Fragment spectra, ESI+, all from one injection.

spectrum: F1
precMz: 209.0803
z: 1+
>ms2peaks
84.0815; 9
86.9737; 13
93.0704; 9 (C7H9+)
99.0456; 18
121.0651; 20 (C8H9O+)
137.0599; 13 (C8H9O2+)
142.9813; 9
143.9977; 50
149.0597; 68 (C9H9O2+)
151.0387; 8 (C8H7O3+)
162.0107; 13
166.0153; 15
167.0702; 100 (C9H11O3+)
173.0127; 9
177.0546; 50 (C10H9O3+)
181.0884; 33
187.9874; 10
192.0667; 11
192.1049; 18
192.1413; 17
205.9978; 10
209.0840; 14
Assignment: The ion is C11H13O4+. Retention time: 0.5 min.

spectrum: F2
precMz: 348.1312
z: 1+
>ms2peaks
86.0970; 9 (C5H12N+)
120.0811; 5 (C8H10N+)
148.0627; 3 (C6H6N5+)
166.0885; 5
173.1286; 6
176.0817; 12 (C9H10N3O+)
177.0881; 2
188.0818; 13 (C10H10N3O+)
189.0883; 2
201.1265; 3
203.0958; 16
210.0534; 2
214.0610; 13 (C11H8N3O2+)
216.0883; 41 (C10H10N5O+)
217.0937; 5
231.0919; 4
235.0923; 3
259.0823; 10 (C12H11N4O3+)
277.0930; 7 (C12H13N4O4+)
303.1086; 51 (C14H15N4O4+)
304.1116; 11
348.1301; 100 (precursor)
Assignment: Kinetin Riboside, OCC1OC(n2cnc3c(NCc4ccco4)ncnc32)C(O)C1O or a close isomer (C15H17N5O5, [M+H]+). Retention time: 0.6 min.
Ranked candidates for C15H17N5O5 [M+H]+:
Kinetin Riboside, OCC1OC(n2cnc3c(NCc4ccco4)ncnc32)C(O)C1O 48%
CC#Cc1nc(N)c2c(C(N)=O)cn(C3OC(CO)C(O)C3O)c2n1 6%
other 46%

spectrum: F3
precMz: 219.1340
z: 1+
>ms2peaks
85.0655; 6
86.0969; 84 (C5H12N+)
87.0558; 9 (C3H7N2O+)
87.1003; 6
88.0398; 4
95.0607; 8
128.1071; 11
132.1019; 99 (C6H14NO2+)
133.1054; 9
139.0755; 4
141.0545; 10
144.1020; 5
152.9888; 4
167.0697; 4
173.1284; 100 (C8H17N2O2+)
174.0772; 15
174.1319; 12
175.0873; 6
176.1182; 7
185.0806; 7
201.1232; 9 (C9H17N2O3+)
219.1336; 26 (precursor)
Assignment: Tentative: Serylleucine (C9H18N2O4, [M+H]+), C(C)(C)CC(NC(=O)C(N)CO)C(=O)O, or a close isomer. Belongs to Carboxylic acids and derivatives. Retention time: 0.6 min.

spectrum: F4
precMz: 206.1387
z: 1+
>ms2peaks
76.0763; 100 (C3H10NO+)
77.0795; 4
84.0449; 2 (C4H6NO+)
85.0653; 5 (C5H9O+)
95.0495; 5 (C6H7O+)
102.0553; 29 (C4H8NO2+)
103.0756; 6 (C5H11O2+)
113.0599; 2 (C6H9O2+)
120.0809; 3
170.1174; 20 (C9H16NO2+)
171.1209; 2
188.1280; 44 (C9H18NO3+)
189.1314; 6
206.1385; 94 (precursor)
Assignment: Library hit: Dexpanthenol; C9H19NO4; [M+H]+; C(O)CCNC(=O)C(O)C(C)(C)CO. A positional isomer or stereoisomer could give the same spectrum. Class: Lipids and lipid-like molecules / Fatty Acyls. Retention time: 0.6 min.

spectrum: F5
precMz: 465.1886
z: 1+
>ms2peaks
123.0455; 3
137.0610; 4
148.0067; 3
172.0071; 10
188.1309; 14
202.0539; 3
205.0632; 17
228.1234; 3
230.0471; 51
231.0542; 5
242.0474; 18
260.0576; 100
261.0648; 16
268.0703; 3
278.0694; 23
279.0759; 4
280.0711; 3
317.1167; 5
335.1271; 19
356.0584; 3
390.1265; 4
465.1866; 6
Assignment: Not annotated. Retention time: 0.7 min.

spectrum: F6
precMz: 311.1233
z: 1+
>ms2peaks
84.0450; 36 (C4H6NO+)
86.0978; 6
95.0506; 5
119.0507; 11
120.0823; 8
123.0443; 22 (C7H7O2+)
130.0516; 19
136.0757; 97 (C8H10NO+)
137.0793; 9
147.0441; 15 (C9H7O2+)
151.0405; 7
165.0546; 100 (C9H9O3+)
166.0583; 12
180.0879; 89
182.0812; 97 (C9H12NO3+)
183.0847; 12
202.0863; 14 (C12H12NO2+)
230.1394; 9
248.0926; 11 (C13H14NO4+)
288.9835; 7
294.1021; 12
311.1275; 18 (precursor)
Assignment: Tentative: Glutamyltyrosine (C14H18N2O6, [M+H]+), NC(CCC(O)=NC(Cc1ccc(O)cc1)C(=O)O)C(=O)O, or a close isomer. The isomer alpha-Glutamyl-Tyrosine (NC(CCC(=O)O)C(=O)NC(Cc1ccc(O)cc1)C(=O)O) fits about as well. Compound class: Carboxylic acids and derivatives. Retention time: 0.7 min.

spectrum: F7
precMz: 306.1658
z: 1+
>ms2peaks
84.0449; 13 (C4H6NO+)
86.0969; 59 (C5H12N+)
101.0713; 5 (C4H9N2O+)
102.0553; 40 (C4H8NO2+)
129.0659; 42 (C5H9N2O2+)
132.1019; 62 (C6H14NO2+)
133.1055; 5
147.0763; 100 (C5H11N2O3+)
148.0801; 7
155.1177; 4 (C8H15N2O+)
157.0607; 7 (C6H9N2O3+)
173.1283; 17 (C8H17N2O2+)
175.0712; 89 (C6H11N2O4+)
176.0748; 7
183.1128; 10 (C9H15N2O2+)
201.1232; 9 (C9H17N2O3+)
219.1337; 43 (C9H19N2O4+)
220.1373; 5
229.1180; 7 (C10H17N2O4+)
270.1445; 4 (C12H20N3O4+)
288.1548; 16 (C12H22N3O5+)
306.1652; 5 (precursor)
Assignment: Ion C12H24N3O6+, likely [M+H]+ of C12H23N3O6; structure open. Likely class: Polypeptides. Retention time: 0.7 min.
Ranked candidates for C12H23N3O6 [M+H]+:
Ser-Ser-Leu, CC(C)CC(NC(=O)C(CO)NC(=O)C(N)CO)C(=O)O 49%
Ser-Ser-Ile, CCC(C)C(NC(=O)C(CO)NC(=O)C(N)CO)C(=O)O 10%
other 41%

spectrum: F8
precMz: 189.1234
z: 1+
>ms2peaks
86.0970; 100 (C5H12N+)
87.1002; 7
105.9633; 3
116.9664; 2
121.9662; 4
132.1020; 72 (C6H14NO2+)
133.1056; 6
139.9821; 3
142.1227; 5
143.1178; 46 (C7H15N2O+)
144.1214; 4
167.9768; 5
181.0722; 2
189.1231; 4 (precursor)
Assignment: The ion is C8H17N2O3+. Likely class: Carboxylic acids and derivatives. Retention time: 0.7 min.

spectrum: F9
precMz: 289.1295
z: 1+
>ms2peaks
86.0971; 3 (C5H12N+)
95.0609; 2
111.0444; 3 (C6H7O2+)
123.0442; 5 (C7H7O2+)
127.0390; 3
135.0441; 12 (C8H7O2+)
136.0475; 1
139.0389; 9 (C7H7O3+)
151.0392; 4 (C8H7O3+)
159.0794; 1
163.0388; 2
174.1033; 3
176.1180; 12 (C10H14N3+)
212.0704; 13 (C13H10NO2+)
213.0738; 3
230.0810; 65 (C13H12NO3+)
231.0845; 11
244.1076; 3 (C13H14N3O2+)
271.1187; 7 (C14H15N4O2+)
272.1000; 2
289.1292; 100 (precursor)
Assignment: The ion is C14H17N4O3+. Retention time: 0.8 min.

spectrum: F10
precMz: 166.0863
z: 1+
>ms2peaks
84.9602; 3
103.0545; 4
109.0650; 2
120.0809; 100 (C8H10N+)
121.0842; 11
123.0442; 2
131.0491; 3
149.0596; 2
166.0860; 4 (precursor)
Assignment: The ion is C9H12NO2+. Likely class: Carboxylic acids and derivatives. Possibly formed in the source. Retention time: 0.8 min.

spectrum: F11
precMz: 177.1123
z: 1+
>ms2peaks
81.0705; 6 (C6H9+)
95.0860; 7 (C7H11+)
97.0652; 100 (C6H9O+)
98.0685; 8
119.0494; 8
123.0806; 11
128.9508; 2
141.0910; 82 (C8H13O2+)
142.0944; 8
Assignment: Ion C8H17O4+, likely [M+H]+ of C8H16O4; structure open. Retention time: 0.8 min.
Ranked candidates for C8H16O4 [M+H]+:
CC(O)C1(O)CCC(O)OC1C (in silico) 18%
2,3-Dihydropyrenophorolic acid, CC(O)CCC(O)CCC(=O)O 4%
other 78%

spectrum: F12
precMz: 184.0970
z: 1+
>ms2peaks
85.0290; 7 (C4H5O2+)
87.0446; 18 (C4H7O2+)
93.0703; 8 (C7H9+)
95.0496; 7 (C6H7O+)
97.0652; 11 (C6H9O+)
98.0604; 57 (C5H8NO+)
100.0761; 8 (C5H10NO+)
102.0917; 10 (C5H12NO+)
109.0651; 16 (C7H9O+)
113.0963; 11 (C7H13O+)
121.0649; 13 (C8H9O+)
125.0599; 13 (C7H9O2+)
125.0964; 7 (C8H13O+)
125.1075; 27
126.0915; 100 (C7H12NO+)
138.0913; 20 (C8H12NO+)
139.0755; 7 (C8H11O2+)
143.1178; 15
149.0596; 9 (C9H9O2+)
166.0861; 41 (C9H12NO2+)
167.1065; 7
184.0967; 18 (precursor)
Assignment: The ion is C9H14NO3+. Retention time: 0.8 min.

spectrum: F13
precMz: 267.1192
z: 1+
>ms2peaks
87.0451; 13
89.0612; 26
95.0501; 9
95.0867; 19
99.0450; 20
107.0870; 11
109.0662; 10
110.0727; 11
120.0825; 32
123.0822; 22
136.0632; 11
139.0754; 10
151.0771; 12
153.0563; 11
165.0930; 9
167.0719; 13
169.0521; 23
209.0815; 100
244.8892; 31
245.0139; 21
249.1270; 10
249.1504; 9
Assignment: No confident match or formula. Retention time: 0.8 min.

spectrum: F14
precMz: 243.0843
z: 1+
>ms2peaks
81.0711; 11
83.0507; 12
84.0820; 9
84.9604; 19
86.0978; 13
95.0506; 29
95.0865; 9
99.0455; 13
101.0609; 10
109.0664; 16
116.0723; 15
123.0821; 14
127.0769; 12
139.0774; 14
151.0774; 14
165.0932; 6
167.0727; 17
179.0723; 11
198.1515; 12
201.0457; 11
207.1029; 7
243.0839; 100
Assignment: Not annotated. Retention time: 0.9 min.

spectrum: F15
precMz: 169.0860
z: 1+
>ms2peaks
79.0548; 13 (C6H7+)
81.0704; 45 (C6H9+)
83.0497; 12 (C5H7O+)
95.0495; 13 (C6H7O+)
95.0860; 38 (C7H11+)
97.0652; 22 (C6H9O+)
99.0445; 14 (C5H7O2+)
99.0808; 23 (C6H11O+)
105.0703; 13 (C8H9+)
107.0860; 10 (C8H11+)
109.0288; 16 (C6H5O2+)
109.0651; 76 (C7H9O+)
111.0444; 58 (C6H7O2+)
111.0808; 13 (C7H11O+)
123.0806; 63
125.0598; 21 (C7H9O2+)
127.0754; 15 (C7H11O2+)
139.0390; 11 (C7H7O3+)
141.0546; 45 (C7H9O3+)
141.0909; 100 (C8H13O2+)
151.0753; 30 (C9H11O2+)
169.0856; 19 (precursor)
Assignment: The ion is C9H13O3+. Retention time: 0.9 min.

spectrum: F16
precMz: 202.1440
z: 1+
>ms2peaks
81.0705; 25 (C6H9+)
86.0606; 51 (C4H8NO+)
87.0446; 32 (C4H7O2+)
98.0605; 8 (C5H8NO+)
99.0809; 10 (C6H11O+)
101.0601; 9 (C5H9O2+)
109.0651; 20 (C7H9O+)
111.0444; 14 (C6H7O2+)
116.1073; 17 (C6H14NO+)
123.0806; 9
123.1170; 15 (C9H15+)
127.0755; 15 (C7H11O2+)
129.0547; 10 (C6H9O3+)
141.0910; 56 (C8H13O2+)
151.0754; 8
159.0328; 12
169.0859; 47
184.1332; 100 (C10H18NO2+)
185.0120; 22
185.1366; 15
187.0965; 24
202.1437; 32 (precursor)
Assignment: Ion C10H20NO3+, likely [M+H]+ of C10H19NO3; structure open. Retention time: 0.9 min.

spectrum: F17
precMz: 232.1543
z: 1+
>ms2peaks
85.0299; 5
86.0969; 100 (C5H12N+)
87.1011; 12
95.0506; 5
97.0662; 5
99.0445; 17 (C5H7O2+)
101.0610; 3
109.0663; 4
118.0875; 3
132.1020; 10 (C6H14NO2+)
137.0612; 5
151.0773; 5
153.0919; 3
179.0726; 4
181.0885; 5
185.1676; 5
197.0807; 8
199.0964; 11
209.0433; 4
215.0402; 4
215.0953; 6
232.1563; 3 (precursor)
Assignment: The ion is C11H22NO4+. Likely class: Carboxylic acids and derivatives. Retention time: 0.9 min.

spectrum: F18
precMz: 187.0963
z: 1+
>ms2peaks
79.0548; 9 (C6H7+)
81.0705; 62 (C6H9+)
85.0654; 19 (C5H9O+)
86.0978; 8
88.0221; 13
95.0860; 24 (C7H11+)
97.0652; 9 (C6H9O+)
99.0808; 47 (C6H11O+)
107.0860; 10 (C8H11+)
109.0651; 48 (C7H9O+)
111.0444; 21 (C6H7O2+)
118.0465; 17
123.0821; 36
125.0963; 16 (C8H13O+)
127.0754; 44 (C7H11O2+)
128.0708; 15
141.0909; 100 (C8H13O2+)
143.1084; 11
151.0753; 22 (C9H11O2+)
163.9402; 10
169.0859; 26 (C9H13O3+)
187.0963; 9 (precursor)
Assignment: The ion is C9H15O4+. Retention time: 1.0 min.

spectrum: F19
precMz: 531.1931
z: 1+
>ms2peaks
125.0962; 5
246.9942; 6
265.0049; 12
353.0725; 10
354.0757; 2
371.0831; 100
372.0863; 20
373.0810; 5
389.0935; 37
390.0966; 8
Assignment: No confident match or formula. Retention time: 1.0 min.

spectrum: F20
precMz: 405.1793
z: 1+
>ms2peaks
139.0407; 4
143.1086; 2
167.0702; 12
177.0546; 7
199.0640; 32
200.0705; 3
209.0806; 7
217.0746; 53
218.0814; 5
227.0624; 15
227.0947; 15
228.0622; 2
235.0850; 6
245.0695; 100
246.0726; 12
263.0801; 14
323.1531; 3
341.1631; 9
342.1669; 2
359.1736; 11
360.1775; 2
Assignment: No confident match or formula. Retention time: 1.0 min.

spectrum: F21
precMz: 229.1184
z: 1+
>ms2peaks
84.0449; 63 (C4H6NO+)
85.0481; 3
86.0969; 10 (C5H12N+)
90.0918; 3
116.0708; 8 (C5H10NO2+)
118.0864; 59 (C5H12NO2+)
119.0900; 4
130.1227; 6
138.0913; 9 (C8H12NO+)
151.0752; 5
155.1177; 8 (C8H15N2O+)
169.0857; 6
183.1127; 100 (C9H15N2O2+)
184.1162; 13
211.1081; 3 (C10H15N2O3+)
229.1181; 14 (precursor)
Assignment: Formula C10H16N2O4, ion [M+H]+. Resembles Pyroglutamylvaline (CC(C)C(NC(=O)C1CCC(=O)N1)C(=O)O) but not peak for peak; possibly an isomer. Class: Organic acids and derivatives > Carboxylic acids and derivatives. Retention time: 1.0 min.

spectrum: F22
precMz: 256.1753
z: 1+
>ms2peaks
89.0602; 100 (C4H9O2+)
90.0635; 5
107.0705; 2
123.1170; 4
133.0860; 70 (C6H13O3+)
134.0893; 5
151.0964; 7 (C6H15O4+)
177.1120; 11 (C8H17O4+)
195.1227; 5 (C8H19O5+)
239.1487; 80 (C10H23O6+)
240.1522; 12
Assignment: C10H22O6, seen as [M+NH4]+; assigned to pentaethylene glycol, OCCOCCOCCOCCOCCO. Likely class: Organooxygen compounds. Retention time: 1.0 min.
Ranked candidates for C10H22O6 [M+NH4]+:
pentaethylene glycol, OCCOCCOCCOCCOCCO 91%
other 9%

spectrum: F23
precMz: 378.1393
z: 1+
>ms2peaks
85.0290; 10 (C4H5O2+)
95.0496; 6 (C6H7O+)
97.0288; 4
123.0442; 12 (C7H7O2+)
127.0390; 3
140.0468; 48 (C7H8O3+•)
141.0502; 4
145.0495; 3
155.0702; 64 (C8H11O3+)
156.0736; 6
173.0807; 3
180.0867; 5 (C6H14NO5+)
181.0493; 9 (C9H9O4+)
199.0600; 100 (C9H11O5+)
200.0634; 12
Assignment: Glucosyringic acid, COc1cc(C(=O)O)cc(OC)c1OC1OC(CO)C(O)C(O)C1O or a close isomer (C15H20O10, [M+NH4]+). Likely class: Tannins. Retention time: 1.0 min.
Ranked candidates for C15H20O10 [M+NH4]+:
Glucosyringic acid, COc1cc(C(=O)O)cc(OC)c1OC1OC(CO)C(O)C(O)C1O 40%
Benzoic acid + 1O, 2MeO, O-Hex, COc1cc(C(=O)OC2OC(CO)C(O)C(O)C2O)cc(OC)c1O 12%
other 48%

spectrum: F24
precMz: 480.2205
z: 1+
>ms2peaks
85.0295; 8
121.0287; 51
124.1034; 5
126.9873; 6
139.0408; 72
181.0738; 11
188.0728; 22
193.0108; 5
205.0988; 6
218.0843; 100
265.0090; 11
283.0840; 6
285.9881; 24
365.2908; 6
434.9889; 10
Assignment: Not annotated. Retention time: 1.1 min.

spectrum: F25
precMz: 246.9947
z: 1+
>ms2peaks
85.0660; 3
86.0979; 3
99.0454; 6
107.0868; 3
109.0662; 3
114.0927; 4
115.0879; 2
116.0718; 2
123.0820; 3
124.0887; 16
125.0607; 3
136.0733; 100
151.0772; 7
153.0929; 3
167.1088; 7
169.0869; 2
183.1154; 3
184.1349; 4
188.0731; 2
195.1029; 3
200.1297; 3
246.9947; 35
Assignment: Not annotated. Retention time: 1.1 min.

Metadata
Sample origin: Homo sapiens
Instrument: Q Exactive
Study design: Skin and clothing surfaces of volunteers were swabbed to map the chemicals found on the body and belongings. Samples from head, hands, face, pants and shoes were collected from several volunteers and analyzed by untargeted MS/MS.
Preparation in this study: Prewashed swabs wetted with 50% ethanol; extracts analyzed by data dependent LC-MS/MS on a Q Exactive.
Material: skin and surface swab
Extract: 50% ethanol swab
Project: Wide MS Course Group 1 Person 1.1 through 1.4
